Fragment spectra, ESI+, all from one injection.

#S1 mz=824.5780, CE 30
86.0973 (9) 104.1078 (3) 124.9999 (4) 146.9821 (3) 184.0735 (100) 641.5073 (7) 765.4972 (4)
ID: The ion is C44H84NNaO9P+. Another ion of the same compound would help confirm this. Observed at 2.5 min.
Assigned peaks: 86.0973 C5H12N+

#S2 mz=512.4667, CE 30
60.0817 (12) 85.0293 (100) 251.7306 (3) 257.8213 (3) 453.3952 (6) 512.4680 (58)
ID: acylcarnitine; CAR 24:0; C31H61NO4; [M+H]+. Observed at 2.5 min.
Assigned peaks: 60.0817 C3H10N+ | 85.0293 C4H5O2+ | 453.3952 C28H53O4+ | 512.4680 precursor

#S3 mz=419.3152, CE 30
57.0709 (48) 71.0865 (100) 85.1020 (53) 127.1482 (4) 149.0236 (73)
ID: Formula only (level 4): C26H42O4, [M+H]+. Observed at 2.5 min.
Assigned peaks: 57.0709 C4H9+ | 71.0865 C5H11+ | 85.1020 C6H13+ | 149.0236 C8H5O3+

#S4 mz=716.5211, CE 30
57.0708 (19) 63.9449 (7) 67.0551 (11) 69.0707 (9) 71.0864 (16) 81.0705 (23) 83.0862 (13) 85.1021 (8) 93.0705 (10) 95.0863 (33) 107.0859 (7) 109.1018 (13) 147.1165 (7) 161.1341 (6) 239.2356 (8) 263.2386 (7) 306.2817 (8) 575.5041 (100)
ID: [M+H]+ of PE 34:2, C39H74NO8P (rule-based lipid annotation). Observed at 2.4 min.
Assigned peaks: 57.0708 C4H9+ | 67.0551 C5H7+ | 69.0707 C5H9+ | 71.0864 C5H11+ | 81.0705 C6H9+ | 83.0862 C6H11+ | 85.1021 C6H13+ | 93.0705 C7H9+ | 95.0863 C7H11+ | 107.0859 C8H11+ | 109.1018 C8H13+ | 161.1341 C12H17+ | 263.2386 C18H31O+ | 306.2817 C20H36NO+ | 575.5041 C37H67O4+

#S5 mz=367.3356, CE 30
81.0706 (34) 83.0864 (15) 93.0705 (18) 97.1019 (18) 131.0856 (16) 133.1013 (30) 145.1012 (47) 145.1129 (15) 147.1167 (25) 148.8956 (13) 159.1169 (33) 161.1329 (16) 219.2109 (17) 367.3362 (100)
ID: The ion is C27H43+. Likely class: Steroids and steroid derivatives. May be an in-source fragment. Observed at 2.5 min.
Assigned peaks: 81.0706 C6H9+ | 83.0864 C6H11+ | 93.0705 C7H9+ | 97.1019 C7H13+ | 131.0856 C10H11+ | 133.1013 C10H13+ | 145.1012 C11H13+ | 147.1167 C11H15+ | 159.1169 C12H15+ | 161.1329 C12H17+ | 219.2109 C16H27+ | 367.3362 precursor

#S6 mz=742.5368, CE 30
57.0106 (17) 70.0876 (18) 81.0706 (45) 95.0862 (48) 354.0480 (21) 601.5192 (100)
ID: Level 3: PE 36:3 | C41H76NO8P | [M+H]+. Observed at 2.5 min.
Assigned peaks: 81.0706 C6H9+ | 95.0862 C7H11+

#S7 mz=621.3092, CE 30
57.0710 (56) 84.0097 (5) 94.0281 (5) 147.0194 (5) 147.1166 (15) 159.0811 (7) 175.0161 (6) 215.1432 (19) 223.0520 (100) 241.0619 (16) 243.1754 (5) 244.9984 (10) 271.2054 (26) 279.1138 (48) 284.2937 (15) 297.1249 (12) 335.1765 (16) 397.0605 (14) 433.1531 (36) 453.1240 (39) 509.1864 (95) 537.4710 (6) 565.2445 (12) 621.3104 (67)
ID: Likely formula C33H50O7P2 ([M+H]+, ion C33H51O7P2+). Likely class: Benzene and substituted derivatives. Observed at 2.4 min.
Chance of each structure for C33H50O7P2 [M+H]+: CC(C)(C)c1ccc(OP2OCC3(CO2)COP(=O)(Oc2ccc(C(C)(C)C)cc2C(C)(C)C)OC3)c(C(C)(C)C)c1 (30%) | CC(C)(C)c1ccc(OP2(=O)OCC3(CO2)COP(=O)(c2ccc(C(C)(C)C)cc2C(C)(C)C)OC3)c(C(C)(C)C)c1 (in silico) (4%) | none of these (66%)
Assigned peaks: 57.0710 C4H9+ | 147.1166 C11H15+ | 159.0811 C11H11O+ | 175.0161 C6H8O4P+ | 215.1432 C15H19O+ | 223.0520 C11H12O3P+ | 243.1754 C17H23O+ | 244.9984 C5H11O7P2+ | 279.1138 C8H25O6P2+ | 335.1765 C12H33O6P2+ | 397.0605 C17H19O7P2+ | 453.1240 C21H27O7P2+ | 509.1864 C25H35O7P2+ | 621.3104 precursor

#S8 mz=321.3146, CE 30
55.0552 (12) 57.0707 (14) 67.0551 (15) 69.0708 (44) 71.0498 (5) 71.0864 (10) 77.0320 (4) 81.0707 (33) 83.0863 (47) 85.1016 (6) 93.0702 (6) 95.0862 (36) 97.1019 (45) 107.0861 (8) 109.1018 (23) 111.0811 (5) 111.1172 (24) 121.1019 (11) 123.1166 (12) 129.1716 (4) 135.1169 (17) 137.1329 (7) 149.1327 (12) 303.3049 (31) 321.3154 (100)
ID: The ion is C22H41O+. May be an in-source fragment. Observed at 2.4 min.
Assigned peaks: 55.0552 C4H7+ | 57.0707 C4H9+ | 67.0551 C5H7+ | 69.0708 C5H9+ | 71.0498 C4H7O+ | 71.0864 C5H11+ | 81.0707 C6H9+ | 83.0863 C6H11+ | 85.1016 C6H13+ | 93.0702 C7H9+ | 95.0862 C7H11+ | 97.1019 C7H13+ | 107.0861 C8H11+ | 109.1018 C8H13+ | 111.0811 C7H11O+ | 111.1172 C8H15+ | 121.1019 C9H13+ | 123.1166 C9H15+ | 135.1169 C10H15+ | 137.1329 C10H17+ | 149.1327 C11H17+ | 303.3049 C22H39+ | 321.3154 precursor

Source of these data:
Organism or sample type: Homo sapiens
Mass spectrometer: Thermo Q Exactive Orbitrap
Material: whole blood
Extract: methanol
Clinical group: healthy control
Method: reversed-phase C18, positive mode
Sample metadata: disease state: Healthy control; chromatography: Reversed phase; Phenomenex Kinetex C18 (30 x 2.1mm,1.7um)
Project: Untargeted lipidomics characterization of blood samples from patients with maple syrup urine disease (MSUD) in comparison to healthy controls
